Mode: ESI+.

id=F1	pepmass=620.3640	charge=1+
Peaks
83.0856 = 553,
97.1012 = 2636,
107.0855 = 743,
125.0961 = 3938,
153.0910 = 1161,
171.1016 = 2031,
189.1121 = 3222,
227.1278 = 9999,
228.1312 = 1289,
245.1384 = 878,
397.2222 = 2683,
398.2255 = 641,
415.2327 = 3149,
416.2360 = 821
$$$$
Ion formula probably C30H54NO12+. Eluted at 4.6 min.
Peak assignments: 83.0856 C6H11+ | 97.1012 C7H13+ | 107.0855 C8H11+ | 125.0961 C8H13O+ | 153.0910 C9H13O2+ | 171.1016 C9H15O3+ | 189.1121 C9H17O4+ | 227.1278 C12H19O4+ | 245.1384 C12H21O5+ | 397.2222 C21H33O7+ | 415.2327 C21H35O8+

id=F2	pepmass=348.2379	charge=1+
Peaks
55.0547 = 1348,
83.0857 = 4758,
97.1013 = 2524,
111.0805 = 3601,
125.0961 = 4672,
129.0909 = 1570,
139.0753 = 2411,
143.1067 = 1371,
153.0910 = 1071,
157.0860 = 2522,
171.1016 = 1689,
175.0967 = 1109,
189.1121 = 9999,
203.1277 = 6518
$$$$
Likely formula C17H30O6 ([M+NH4]+, ion C17H34NO6+). Eluted at 4.6 min.
Peak assignments: 55.0547 C4H7+ | 83.0857 C6H11+ | 97.1013 C7H13+ | 111.0805 C7H11O+ | 125.0961 C8H13O+ | 129.0909 C7H13O2+ | 139.0753 C8H11O2+ | 143.1067 C8H15O2+ | 153.0910 C9H13O2+ | 157.0860 C8H13O3+ | 171.1016 C9H15O3+ | 175.0967 C8H15O4+ | 189.1121 C9H17O4+ | 203.1277 C10H19O4+
Chance of each structure for C17H30O6 [M+NH4]+: O=C(O)CCCCCCCOC(=O)CCCCCCCC(=O)O (in silico): 11% | something else: 89%

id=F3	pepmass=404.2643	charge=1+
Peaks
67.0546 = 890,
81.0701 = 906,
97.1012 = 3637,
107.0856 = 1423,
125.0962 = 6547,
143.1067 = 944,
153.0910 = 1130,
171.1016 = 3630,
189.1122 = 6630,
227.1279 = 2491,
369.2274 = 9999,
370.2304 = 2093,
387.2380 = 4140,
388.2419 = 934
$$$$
Likely formula C20H34O7 ([M+NH4]+, ion C20H38NO7+). Eluted at 4.6 min.
Peak assignments: 67.0546 C5H7+ | 81.0701 C6H9+ | 97.1012 C7H13+ | 107.0856 C8H11+ | 125.0962 C8H13O+ | 143.1067 C8H15O2+ | 153.0910 C9H13O2+ | 171.1016 C9H15O3+ | 189.1122 C9H17O4+ | 227.1279 C12H19O4+ | 369.2274 C20H33O6+ | 387.2380 C20H35O7+

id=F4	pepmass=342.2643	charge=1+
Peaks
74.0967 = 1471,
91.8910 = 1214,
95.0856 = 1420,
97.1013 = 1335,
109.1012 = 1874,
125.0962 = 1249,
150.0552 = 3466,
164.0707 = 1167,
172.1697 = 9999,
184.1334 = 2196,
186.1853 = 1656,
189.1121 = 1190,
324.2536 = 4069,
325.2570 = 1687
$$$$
Ion formula C19H36NO4+; adduct and structure open. Eluted at 4.7 min.
Peak assignments: 74.0967 C4H12N+ | 95.0856 C7H11+ | 97.1013 C7H13+ | 109.1012 C8H13+ | 125.0962 C8H13O+ | 150.0552 C8H8NO2+ | 164.0707 C9H10NO2+ | 172.1697 C10H22NO+ | 184.1334 C10H18NO2+ | 186.1853 C11H24NO+ | 189.1121 C9H17O4+ | 324.2536 C19H34NO3+

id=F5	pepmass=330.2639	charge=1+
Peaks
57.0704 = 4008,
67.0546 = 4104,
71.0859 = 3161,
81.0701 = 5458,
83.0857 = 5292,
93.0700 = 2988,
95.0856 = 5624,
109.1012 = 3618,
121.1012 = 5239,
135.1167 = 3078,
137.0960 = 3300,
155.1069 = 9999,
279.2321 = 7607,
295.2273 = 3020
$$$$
Ion formula C18H36NO4+; adduct and structure open. Eluted at 4.7 min.
Peak assignments: 57.0704 C4H9+ | 67.0546 C5H7+ | 71.0859 C5H11+ | 81.0701 C6H9+ | 83.0857 C6H11+ | 93.0700 C7H9+ | 95.0856 C7H11+ | 109.1012 C8H13+ | 121.1012 C9H13+ | 135.1167 C10H15+ | 137.0960 C9H13O+ | 155.1069 C9H15O2+ | 295.2273 C18H31O3+

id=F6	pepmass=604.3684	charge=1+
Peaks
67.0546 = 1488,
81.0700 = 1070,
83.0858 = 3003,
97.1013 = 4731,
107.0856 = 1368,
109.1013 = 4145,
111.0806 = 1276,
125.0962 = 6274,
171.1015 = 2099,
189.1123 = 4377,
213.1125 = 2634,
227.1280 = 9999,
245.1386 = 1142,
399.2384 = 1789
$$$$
Likely formula C30H50O11 ([M+NH4]+, ion C30H54NO11+). Eluted at 4.7 min.
Peak assignments: 67.0546 C5H7+ | 81.0700 C6H9+ | 83.0858 C6H11+ | 97.1013 C7H13+ | 107.0856 C8H11+ | 109.1013 C8H13+ | 111.0806 C7H11O+ | 125.0962 C8H13O+ | 171.1015 C9H15O3+ | 189.1123 C9H17O4+ | 213.1125 C11H17O4+ | 227.1280 C12H19O4+ | 245.1386 C12H21O5+ | 399.2384 C21H35O7+

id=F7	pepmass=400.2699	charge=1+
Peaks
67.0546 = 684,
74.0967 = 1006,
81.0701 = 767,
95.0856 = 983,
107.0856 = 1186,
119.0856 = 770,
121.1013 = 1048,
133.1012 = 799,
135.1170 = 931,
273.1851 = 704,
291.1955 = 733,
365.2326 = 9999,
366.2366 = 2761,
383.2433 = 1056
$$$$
Likely formula C21H34O6 ([M+NH4]+, ion C21H38NO6+). Eluted at 4.8 min.
Peak assignments: 67.0546 C5H7+ | 81.0701 C6H9+ | 95.0856 C7H11+ | 107.0856 C8H11+ | 119.0856 C9H11+ | 121.1013 C9H13+ | 133.1012 C10H13+ | 135.1170 C10H15+ | 273.1851 C18H25O2+ | 291.1955 C18H27O3+ | 365.2326 C21H33O5+ | 383.2433 C21H35O6+

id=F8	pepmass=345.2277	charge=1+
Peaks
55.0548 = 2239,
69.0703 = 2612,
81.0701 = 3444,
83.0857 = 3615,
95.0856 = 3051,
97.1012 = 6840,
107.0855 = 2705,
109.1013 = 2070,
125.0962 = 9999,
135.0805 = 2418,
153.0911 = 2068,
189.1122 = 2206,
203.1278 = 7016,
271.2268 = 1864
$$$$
Likely formula C18H32O6 ([M+H]+, ion C18H33O6+). Eluted at 4.8 min.
Peak assignments: 55.0548 C4H7+ | 69.0703 C5H9+ | 81.0701 C6H9+ | 83.0857 C6H11+ | 95.0856 C7H11+ | 97.1012 C7H13+ | 107.0855 C8H11+ | 109.1013 C8H13+ | 125.0962 C8H13O+ | 135.0805 C9H11O+ | 153.0911 C9H13O2+ | 189.1122 C9H17O4+ | 203.1278 C10H19O4+ | 271.2268 C16H31O3+

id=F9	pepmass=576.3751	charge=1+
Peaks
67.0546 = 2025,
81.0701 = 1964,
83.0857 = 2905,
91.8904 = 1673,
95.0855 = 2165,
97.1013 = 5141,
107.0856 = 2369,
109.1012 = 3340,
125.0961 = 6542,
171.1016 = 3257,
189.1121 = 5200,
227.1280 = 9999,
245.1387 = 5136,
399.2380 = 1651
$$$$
Likely formula C29H50O10 ([M+NH4]+, ion C29H54NO10+). Eluted at 4.8 min.
Peak assignments: 67.0546 C5H7+ | 81.0701 C6H9+ | 83.0857 C6H11+ | 95.0855 C7H11+ | 97.1013 C7H13+ | 107.0856 C8H11+ | 109.1012 C8H13+ | 125.0961 C8H13O+ | 171.1016 C9H15O3+ | 189.1121 C9H17O4+ | 227.1280 C12H19O4+ | 245.1387 C12H21O5+ | 399.2380 C21H35O7+

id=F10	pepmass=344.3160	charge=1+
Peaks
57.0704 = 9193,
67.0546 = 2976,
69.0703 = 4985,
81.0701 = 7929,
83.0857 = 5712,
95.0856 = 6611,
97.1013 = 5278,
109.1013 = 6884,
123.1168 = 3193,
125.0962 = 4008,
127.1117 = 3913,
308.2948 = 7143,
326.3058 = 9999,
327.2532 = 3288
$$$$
Ion formula C20H42NO3+; adduct and structure open. Eluted at 5.0 min.
Peak assignments: 57.0704 C4H9+ | 67.0546 C5H7+ | 69.0703 C5H9+ | 81.0701 C6H9+ | 83.0857 C6H11+ | 95.0856 C7H11+ | 97.1013 C7H13+ | 109.1013 C8H13+ | 123.1168 C9H15+ | 125.0962 C8H13O+ | 127.1117 C8H15O+ | 308.2948 C20H38NO+ | 326.3058 C20H40NO2+

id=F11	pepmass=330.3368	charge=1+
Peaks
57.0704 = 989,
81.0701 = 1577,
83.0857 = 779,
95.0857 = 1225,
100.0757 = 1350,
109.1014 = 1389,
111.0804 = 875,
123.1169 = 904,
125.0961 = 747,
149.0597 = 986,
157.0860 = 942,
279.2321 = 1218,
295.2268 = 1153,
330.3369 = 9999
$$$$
Ion formula probably C20H44NO2+. Eluted at 5.0 min.
Peak assignments: 57.0704 C4H9+ | 81.0701 C6H9+ | 83.0857 C6H11+ | 95.0857 C7H11+ | 100.0757 C5H10NO+ | 109.1014 C8H13+ | 111.0804 C7H11O+ | 123.1169 C9H15+ | 125.0961 C8H13O+ | 330.3369 precursor

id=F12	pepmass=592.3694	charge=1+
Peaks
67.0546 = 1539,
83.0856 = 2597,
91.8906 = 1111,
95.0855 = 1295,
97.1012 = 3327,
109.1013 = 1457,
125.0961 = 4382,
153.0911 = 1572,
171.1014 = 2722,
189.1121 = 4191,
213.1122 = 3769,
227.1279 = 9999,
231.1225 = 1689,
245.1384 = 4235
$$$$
Likely formula C29H50O11 ([M+NH4]+, ion C29H54NO11+). Eluted at 5.1 min.
Peak assignments: 67.0546 C5H7+ | 83.0856 C6H11+ | 95.0855 C7H11+ | 97.1012 C7H13+ | 109.1013 C8H13+ | 125.0961 C8H13O+ | 153.0911 C9H13O2+ | 171.1014 C9H15O3+ | 189.1121 C9H17O4+ | 213.1122 C11H17O4+ | 227.1279 C12H19O4+ | 231.1225 C11H19O5+ | 245.1384 C12H21O5+

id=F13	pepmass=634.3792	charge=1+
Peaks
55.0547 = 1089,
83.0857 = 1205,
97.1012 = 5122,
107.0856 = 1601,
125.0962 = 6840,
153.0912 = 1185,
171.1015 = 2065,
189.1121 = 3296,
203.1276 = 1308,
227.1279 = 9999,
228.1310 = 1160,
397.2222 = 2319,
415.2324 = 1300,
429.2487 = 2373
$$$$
Likely formula C31H52O12 ([M+NH4]+, ion C31H56NO12+). Eluted at 5.1 min.
Peak assignments: 55.0547 C4H7+ | 83.0857 C6H11+ | 97.1012 C7H13+ | 107.0856 C8H11+ | 125.0962 C8H13O+ | 153.0912 C9H13O2+ | 171.1015 C9H15O3+ | 189.1121 C9H17O4+ | 203.1276 C10H19O4+ | 227.1279 C12H19O4+ | 397.2222 C21H33O7+ | 415.2324 C21H35O8+ | 429.2487 C22H37O8+

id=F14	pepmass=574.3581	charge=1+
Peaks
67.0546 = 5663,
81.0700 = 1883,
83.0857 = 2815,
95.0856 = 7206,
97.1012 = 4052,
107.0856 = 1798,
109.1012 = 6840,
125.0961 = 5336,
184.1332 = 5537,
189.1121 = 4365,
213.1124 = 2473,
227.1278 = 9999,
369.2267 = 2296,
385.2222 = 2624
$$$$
Ion formula C29H52NO10+; adduct and structure open. This ion alone may not settle the call. Eluted at 5.1 min.
Peak assignments: 67.0546 C5H7+ | 81.0700 C6H9+ | 83.0857 C6H11+ | 95.0856 C7H11+ | 97.1012 C7H13+ | 107.0856 C8H11+ | 109.1012 C8H13+ | 125.0961 C8H13O+ | 184.1332 C10H18NO2+ | 189.1121 C9H17O4+ | 213.1124 C11H17O4+ | 227.1278 C12H19O4+ | 369.2267 C20H33O6+ | 385.2222 C20H33O7+

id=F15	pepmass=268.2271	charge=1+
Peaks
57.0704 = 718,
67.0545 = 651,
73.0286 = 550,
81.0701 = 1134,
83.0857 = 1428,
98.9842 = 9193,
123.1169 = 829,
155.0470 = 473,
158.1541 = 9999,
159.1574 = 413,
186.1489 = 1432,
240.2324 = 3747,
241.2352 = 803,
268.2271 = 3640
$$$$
Ion formula C16H30NO2+; adduct and structure open. Eluted at 5.2 min.
Peak assignments: 57.0704 C4H9+ | 67.0545 C5H7+ | 73.0286 C3H5O2+ | 81.0701 C6H9+ | 83.0857 C6H11+ | 123.1169 C9H15+ | 158.1541 C9H20NO+ | 186.1489 C10H20NO2+ | 240.2324 C15H30NO+ | 268.2271 precursor

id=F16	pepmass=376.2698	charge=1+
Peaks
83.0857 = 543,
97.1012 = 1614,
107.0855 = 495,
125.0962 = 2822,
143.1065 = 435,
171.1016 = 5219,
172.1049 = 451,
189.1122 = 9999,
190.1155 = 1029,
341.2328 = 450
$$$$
Likely formula C19H34O6 ([M+NH4]+, ion C19H38NO6+). Eluted at 5.2 min.
Peak assignments: 83.0857 C6H11+ | 97.1012 C7H13+ | 107.0855 C8H11+ | 125.0962 C8H13O+ | 143.1065 C8H15O2+ | 171.1016 C9H15O3+ | 189.1122 C9H17O4+ | 341.2328 C19H33O5+

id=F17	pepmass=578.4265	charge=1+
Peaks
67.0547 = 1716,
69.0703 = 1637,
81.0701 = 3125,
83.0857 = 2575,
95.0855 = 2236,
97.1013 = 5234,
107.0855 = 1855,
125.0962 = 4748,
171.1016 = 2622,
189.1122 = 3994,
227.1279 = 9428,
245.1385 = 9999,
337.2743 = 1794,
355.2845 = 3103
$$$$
Likely formula C30H56O9 ([M+NH4]+, ion C30H60NO9+). Eluted at 5.2 min.
Peak assignments: 67.0547 C5H7+ | 69.0703 C5H9+ | 81.0701 C6H9+ | 83.0857 C6H11+ | 95.0855 C7H11+ | 97.1013 C7H13+ | 107.0855 C8H11+ | 125.0962 C8H13O+ | 171.1016 C9H15O3+ | 189.1122 C9H17O4+ | 227.1279 C12H19O4+ | 245.1385 C12H21O5+ | 355.2845 C21H39O4+

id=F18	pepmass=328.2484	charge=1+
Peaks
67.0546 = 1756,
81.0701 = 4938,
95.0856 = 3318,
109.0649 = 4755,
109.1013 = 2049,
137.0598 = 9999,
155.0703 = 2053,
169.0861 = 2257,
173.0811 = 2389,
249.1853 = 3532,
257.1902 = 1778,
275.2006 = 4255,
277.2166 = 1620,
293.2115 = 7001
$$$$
Ion formula C18H34NO4+; adduct and structure open. Eluted at 5.3 min.
Peak assignments: 67.0546 C5H7+ | 81.0701 C6H9+ | 95.0856 C7H11+ | 109.0649 C7H9O+ | 109.1013 C8H13+ | 137.0598 C8H9O2+ | 155.0703 C8H11O3+ | 169.0861 C9H13O3+ | 173.0811 C8H13O4+ | 249.1853 C16H25O2+ | 257.1902 C18H25O+ | 275.2006 C18H27O2+ | 293.2115 C18H29O3+

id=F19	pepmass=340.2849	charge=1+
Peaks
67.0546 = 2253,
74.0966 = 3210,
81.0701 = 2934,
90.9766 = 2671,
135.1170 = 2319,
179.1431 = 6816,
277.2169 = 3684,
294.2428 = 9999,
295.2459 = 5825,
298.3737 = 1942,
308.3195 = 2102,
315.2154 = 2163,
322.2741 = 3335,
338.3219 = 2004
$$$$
Ion formula C20H38NO3+; adduct and structure open. Eluted at 5.4 min.
Peak assignments: 67.0546 C5H7+ | 74.0966 C4H12N+ | 81.0701 C6H9+ | 135.1170 C10H15+ | 179.1431 C12H19O+ | 277.2169 C18H29O2+ | 294.2428 C18H32NO2+ | 322.2741 C20H36NO2+

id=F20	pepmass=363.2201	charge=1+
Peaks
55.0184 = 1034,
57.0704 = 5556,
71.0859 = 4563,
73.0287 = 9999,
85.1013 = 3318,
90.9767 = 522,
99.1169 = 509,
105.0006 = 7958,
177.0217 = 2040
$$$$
Ion formula probably C18H35O5S+. Eluted at 5.4 min.
Peak assignments: 55.0184 C3H3O+ | 57.0704 C4H9+ | 71.0859 C5H11+ | 73.0287 C3H5O2+ | 85.1013 C6H13+ | 99.1169 C7H15+ | 105.0006 C3H5O2S+ | 177.0217 C6H9O4S+
Chance of each structure for C18H34O5S [M+H]+: CCCCCCCCCCCCOC(=O)CCS(=O)CCC(=O)O (in silico): 17% | something else: 83%

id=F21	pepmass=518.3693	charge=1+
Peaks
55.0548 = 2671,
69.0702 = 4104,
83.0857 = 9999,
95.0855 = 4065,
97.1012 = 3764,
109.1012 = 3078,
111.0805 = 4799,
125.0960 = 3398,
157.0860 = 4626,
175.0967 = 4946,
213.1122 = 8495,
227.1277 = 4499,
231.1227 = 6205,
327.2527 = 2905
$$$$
Likely formula C27H48O8 ([M+NH4]+, ion C27H52NO8+). Eluted at 5.4 min.
Peak assignments: 55.0548 C4H7+ | 69.0702 C5H9+ | 83.0857 C6H11+ | 95.0855 C7H11+ | 97.1012 C7H13+ | 109.1012 C8H13+ | 111.0805 C7H11O+ | 125.0960 C8H13O+ | 157.0860 C8H13O3+ | 175.0967 C8H15O4+ | 213.1122 C11H17O4+ | 227.1277 C12H19O4+ | 231.1227 C11H19O5+ | 327.2527 C19H35O4+

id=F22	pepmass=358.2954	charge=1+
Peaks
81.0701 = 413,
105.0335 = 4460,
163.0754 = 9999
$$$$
Ion formula probably C20H40NO4+. This ion alone may not settle the call. Eluted at 5.5 min.
Peak assignments: 81.0701 C6H9+ | 105.0335 C7H5O+ | 163.0754 C10H11O2+

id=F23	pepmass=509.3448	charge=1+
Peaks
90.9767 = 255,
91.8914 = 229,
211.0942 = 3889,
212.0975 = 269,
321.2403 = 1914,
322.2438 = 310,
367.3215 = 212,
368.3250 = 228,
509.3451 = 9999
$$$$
Likely formula C27H50O7 ([M+Na]+, ion C27H50NaO7+). Eluted at 5.6 min.
Peak assignments: 211.0942 C9H16NaO4+ | 321.2403 C18H34NaO3+ | 367.3215 C23H43O3+ | 509.3451 precursor

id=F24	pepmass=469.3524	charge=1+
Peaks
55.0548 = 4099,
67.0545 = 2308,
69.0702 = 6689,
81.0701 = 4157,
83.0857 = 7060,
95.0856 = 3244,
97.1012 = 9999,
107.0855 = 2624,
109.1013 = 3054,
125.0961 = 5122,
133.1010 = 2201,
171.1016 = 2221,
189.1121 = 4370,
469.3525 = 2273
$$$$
Formula only (level 4): ion C27H49O6+; adduct uncertain. Eluted at 5.6 min.
Peak assignments: 55.0548 C4H7+ | 67.0545 C5H7+ | 69.0702 C5H9+ | 81.0701 C6H9+ | 83.0857 C6H11+ | 95.0856 C7H11+ | 97.1012 C7H13+ | 107.0855 C8H11+ | 109.1013 C8H13+ | 125.0961 C8H13O+ | 133.1010 C10H13+ | 171.1016 C9H15O3+ | 189.1121 C9H17O4+ | 469.3525 precursor

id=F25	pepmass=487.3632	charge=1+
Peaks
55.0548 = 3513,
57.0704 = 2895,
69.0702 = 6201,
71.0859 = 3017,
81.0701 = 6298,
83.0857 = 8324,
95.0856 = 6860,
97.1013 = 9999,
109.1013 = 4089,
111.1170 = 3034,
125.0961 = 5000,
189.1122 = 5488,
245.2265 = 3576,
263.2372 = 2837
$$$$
Ion formula probably C27H51O7+. This ion alone may not settle the call. Eluted at 5.6 min.
Peak assignments: 55.0548 C4H7+ | 57.0704 C4H9+ | 69.0702 C5H9+ | 71.0859 C5H11+ | 81.0701 C6H9+ | 83.0857 C6H11+ | 95.0856 C7H11+ | 97.1013 C7H13+ | 109.1013 C8H13+ | 111.1170 C8H15+ | 125.0961 C8H13O+ | 189.1122 C9H17O4+ | 245.2265 C18H29+ | 263.2372 C18H31O+

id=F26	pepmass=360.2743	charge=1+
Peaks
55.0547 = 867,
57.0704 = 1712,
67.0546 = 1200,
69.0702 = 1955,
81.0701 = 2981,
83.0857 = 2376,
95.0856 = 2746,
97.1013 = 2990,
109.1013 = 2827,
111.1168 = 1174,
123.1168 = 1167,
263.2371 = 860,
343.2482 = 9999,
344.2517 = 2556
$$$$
Likely formula C19H34O5 ([M+NH4]+, ion C19H38NO5+). Eluted at 5.6 min.
Peak assignments: 55.0547 C4H7+ | 57.0704 C4H9+ | 67.0546 C5H7+ | 69.0702 C5H9+ | 81.0701 C6H9+ | 83.0857 C6H11+ | 95.0856 C7H11+ | 97.1013 C7H13+ | 109.1013 C8H13+ | 111.1168 C8H15+ | 123.1168 C9H15+ | 263.2371 C18H31O+ | 343.2482 C19H35O5+

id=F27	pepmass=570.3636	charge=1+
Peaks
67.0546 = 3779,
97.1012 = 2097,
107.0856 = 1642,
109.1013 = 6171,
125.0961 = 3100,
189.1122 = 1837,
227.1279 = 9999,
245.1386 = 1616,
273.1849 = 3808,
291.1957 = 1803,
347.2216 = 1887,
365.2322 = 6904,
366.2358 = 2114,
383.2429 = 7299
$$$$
Likely formula C30H48O9 ([M+NH4]+, ion C30H52NO9+). Eluted at 5.6 min.
Peak assignments: 67.0546 C5H7+ | 97.1012 C7H13+ | 107.0856 C8H11+ | 109.1013 C8H13+ | 125.0961 C8H13O+ | 189.1122 C9H17O4+ | 227.1279 C12H19O4+ | 245.1386 C12H21O5+ | 273.1849 C18H25O2+ | 291.1957 C18H27O3+ | 347.2216 C21H31O4+ | 365.2322 C21H33O5+ | 383.2429 C21H35O6+

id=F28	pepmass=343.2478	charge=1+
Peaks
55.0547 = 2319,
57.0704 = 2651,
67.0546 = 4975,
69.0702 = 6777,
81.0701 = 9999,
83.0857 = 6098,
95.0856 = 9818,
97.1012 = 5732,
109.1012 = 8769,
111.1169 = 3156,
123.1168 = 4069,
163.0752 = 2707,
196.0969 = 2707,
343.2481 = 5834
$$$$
Ion formula C19H35O5+; adduct and structure open. Eluted at 5.6 min.
Peak assignments: 55.0547 C4H7+ | 57.0704 C4H9+ | 67.0546 C5H7+ | 69.0702 C5H9+ | 81.0701 C6H9+ | 83.0857 C6H11+ | 95.0856 C7H11+ | 97.1012 C7H13+ | 109.1012 C8H13+ | 111.1169 C8H15+ | 123.1168 C9H15+ | 163.0752 C10H11O2+ | 343.2481 precursor

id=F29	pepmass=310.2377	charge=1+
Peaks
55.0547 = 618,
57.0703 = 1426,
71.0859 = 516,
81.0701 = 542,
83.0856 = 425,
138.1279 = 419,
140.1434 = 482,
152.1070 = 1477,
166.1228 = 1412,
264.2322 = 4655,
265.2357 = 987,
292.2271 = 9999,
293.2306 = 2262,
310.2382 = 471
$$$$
Likely formula C18H31NO3 ([M+H]+, ion C18H32NO3+). Eluted at 5.6 min.
Peak assignments: 55.0547 C4H7+ | 57.0703 C4H9+ | 71.0859 C5H11+ | 81.0701 C6H9+ | 83.0856 C6H11+ | 138.1279 C9H16N+ | 140.1434 C9H18N+ | 152.1070 C9H14NO+ | 166.1228 C10H16NO+ | 264.2322 C17H30NO+ | 292.2271 C18H30NO2+ | 310.2382 precursor
Chance of each structure for C18H31NO3 [M+H]+: CCCCCCCCc1cc(CCCCCCC(=O)O)on1 (in silico): 8% | CCCCCCCC1=NOC(CCCCC2CCC(=O)O2)C1: 6% | something else: 86%

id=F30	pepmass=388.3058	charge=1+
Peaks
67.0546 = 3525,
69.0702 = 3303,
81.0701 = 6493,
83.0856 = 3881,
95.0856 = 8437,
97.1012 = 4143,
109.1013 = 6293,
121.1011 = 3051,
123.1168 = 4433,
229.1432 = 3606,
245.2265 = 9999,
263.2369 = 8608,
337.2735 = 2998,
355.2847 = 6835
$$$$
Ion formula probably C21H42NO5+. Eluted at 5.6 min.
Peak assignments: 67.0546 C5H7+ | 69.0702 C5H9+ | 81.0701 C6H9+ | 83.0856 C6H11+ | 95.0856 C7H11+ | 97.1012 C7H13+ | 109.1013 C8H13+ | 121.1011 C9H13+ | 123.1168 C9H15+ | 229.1432 C12H21O4+ | 245.2265 C18H29+ | 263.2369 C18H31O+

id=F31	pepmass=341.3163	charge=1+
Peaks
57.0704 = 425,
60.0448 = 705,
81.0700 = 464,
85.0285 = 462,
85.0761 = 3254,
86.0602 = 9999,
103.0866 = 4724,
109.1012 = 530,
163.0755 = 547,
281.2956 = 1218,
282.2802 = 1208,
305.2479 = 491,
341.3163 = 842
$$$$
Likely formula C20H40N2O2 ([M+H]+, ion C20H41N2O2+). Eluted at 5.8 min.
Peak assignments: 57.0704 C4H9+ | 60.0448 C2H6NO+ | 81.0700 C6H9+ | 85.0285 C4H5O2+ | 85.0761 C4H9N2+ | 86.0602 C4H8NO+ | 103.0866 C4H11N2O+ | 109.1012 C8H13+ | 281.2956 C18H37N2+ | 282.2802 C18H36NO+ | 341.3163 precursor
Chance of each structure for C20H40N2O2 [M+H]+: CCCCCCCCCCCCCCCC(=O)NCCNC(C)=O (in silico): 20% | something else: 80%

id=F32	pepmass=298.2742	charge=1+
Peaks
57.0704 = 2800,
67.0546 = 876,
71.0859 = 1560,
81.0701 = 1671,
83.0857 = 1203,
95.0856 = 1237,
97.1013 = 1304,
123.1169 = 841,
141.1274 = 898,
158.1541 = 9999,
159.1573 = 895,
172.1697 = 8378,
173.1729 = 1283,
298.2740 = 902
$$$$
Ion formula C18H36NO2+; adduct and structure open. Eluted at 5.9 min.
Peak assignments: 57.0704 C4H9+ | 67.0546 C5H7+ | 71.0859 C5H11+ | 81.0701 C6H9+ | 83.0857 C6H11+ | 95.0856 C7H11+ | 97.1013 C7H13+ | 123.1169 C9H15+ | 141.1274 C9H17O+ | 158.1541 C9H20NO+ | 172.1697 C10H22NO+ | 298.2740 precursor

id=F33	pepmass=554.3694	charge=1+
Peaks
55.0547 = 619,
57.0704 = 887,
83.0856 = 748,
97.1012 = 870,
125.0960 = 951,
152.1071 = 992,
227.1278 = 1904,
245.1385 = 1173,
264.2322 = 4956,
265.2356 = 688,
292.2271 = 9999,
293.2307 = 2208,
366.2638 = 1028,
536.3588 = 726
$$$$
Ion formula probably C30H52NO8+. Eluted at 6.0 min.
Peak assignments: 55.0547 C4H7+ | 57.0704 C4H9+ | 83.0856 C6H11+ | 97.1012 C7H13+ | 125.0960 C8H13O+ | 152.1071 C9H14NO+ | 227.1278 C12H19O4+ | 245.1385 C12H21O5+ | 264.2322 C17H30NO+ | 292.2271 C18H30NO2+ | 366.2638 C21H36NO4+ | 536.3588 C30H50NO7+

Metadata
Organism or sample type: Homo sapiens
Acquired on: Q Exactive
Material: human milk
MassIVE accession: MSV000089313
